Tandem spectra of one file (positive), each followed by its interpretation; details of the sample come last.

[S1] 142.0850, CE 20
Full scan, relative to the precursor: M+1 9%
mass=42.0337, height=63 [C2H4N+]
mass=43.0165, height=22
mass=45.0334, height=41 [C2H5O+ loss of C5H7NO]
mass=54.0347, height=22
mass=55.0543, height=20 [C4H7+ loss of C3H5NO2]
mass=56.0494, height=69 [C3H6N+ loss of C4H6O2]
mass=56.9654, height=16
mass=68.0496, height=100 [C4H6N+ loss of C3H6O2]
mass=70.0658, height=80
mass=96.0807, height=35 [C6H10N+ loss of CH2O2]
mass=114.0542, height=13 [C5H8NO2+ loss of C2H4]
mass=142.0863, height=13 [precursor]
-> Composition C7H12NO2+; not identified further. Possibly formed in the source. Eluted at 2.1 min.

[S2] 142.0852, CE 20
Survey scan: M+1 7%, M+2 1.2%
mass=41.0301, height=11
mass=41.0392, height=16 [C3H5+]
mass=42.0338, height=33 [C2H4N+]
mass=43.0168, height=13 [C2H3O+ loss of C5H9NO]
mass=43.0291, height=9
mass=44.0493, height=11 [C2H6N+ loss of C5H6O2]
mass=45.0323, height=20 [C2H5O+ loss of C5H7NO]
mass=55.0542, height=10 [C4H7+ loss of C3H5NO2]
mass=56.0485, height=32 [C3H6N+ loss of C4H6O2]
mass=68.0492, height=100 [C4H6N+ loss of C3H6O2]
mass=70.0646, height=53 [C4H8N+ loss of C3H4O2]
mass=84.0464, height=9
mass=96.0812, height=22
mass=142.0858, height=18 [precursor]
-> Composition C7H12NO2+; not identified further. Possibly formed in the source. Eluted at 2.1 min.

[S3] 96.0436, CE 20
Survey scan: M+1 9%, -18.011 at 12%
mass=41.0382, height=43 [C3H5+ loss of C2HNO]
mass=42.0328, height=36 [C2H4N+ loss of C3H2O]
mass=52.0184, height=58 [C3H2N+ loss of C2H4O]
mass=54.0333, height=100 [C3H4N+ loss of C2H2O]
mass=55.0412, height=44
mass=68.0489, height=80 [C4H6N+ loss of CO]
mass=78.0331, height=47 [C5H4N+ loss of H2O]
mass=96.0441, height=61 [precursor]
-> Composition C5H6NO+; not identified further. Eluted at 2.1 min.

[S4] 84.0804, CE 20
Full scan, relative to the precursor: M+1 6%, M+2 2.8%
mass=41.0379, height=49 [C3H5+ loss of C2H5N]
mass=42.0338, height=43 [C2H4N+ loss of C3H6]
mass=44.0505, height=7
mass=45.0473, height=24
mass=55.0530, height=38 [C4H7+ loss of CH3N]
mass=56.0494, height=100 [C3H6N+ loss of C2H4]
mass=57.0320, height=36
-> Composition C5H10N+; not identified further. Eluted at 2.1 min.

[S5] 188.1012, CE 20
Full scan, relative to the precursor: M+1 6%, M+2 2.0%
mass=41.0381, height=28 [C3H5+]
mass=43.0176, height=48 [C2H3O+]
mass=43.0285, height=58
mass=44.0496, height=17 [C2H6N+]
mass=55.0549, height=19
mass=56.0493, height=66 [C3H6N+]
mass=57.0330, height=36 [C3H5O+]
mass=57.0702, height=30 [C4H9+]
mass=59.0483, height=15 [C3H7O+]
mass=60.0558, height=91
mass=67.0532, height=38 [C5H7+]
mass=68.0500, height=22
mass=84.0805, height=100 [C5H10N+]
mass=85.0647, height=22 [C5H9O+]
-> Ion C7H14N3O3+, likely [M+H]+ of C7H13N3O3; structure open. Eluted at 2.1 min.
Chance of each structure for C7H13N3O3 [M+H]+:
6-(diaminomethylideneamino)-2-oxohexanoic acid, NC(N)=NCCCCC(=O)C(=O)O (22%)
5-guanidino-3-methyl-2-oxopentanoic acid, CC(CCNC(=N)N)C(=O)C(=O)O (14%)
none of these (64%)

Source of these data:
Source: Homo sapiens
Mass spectrometer: Bruker TIMS tof MS
Sample metadata: extract: FASP residue (concentrate); material: urine; chromatography: Reversed phase; Bruker Intensity Solo 1.8 C18-2 (2.1 × 100 mm 1.8 μm 90 Å)
Project: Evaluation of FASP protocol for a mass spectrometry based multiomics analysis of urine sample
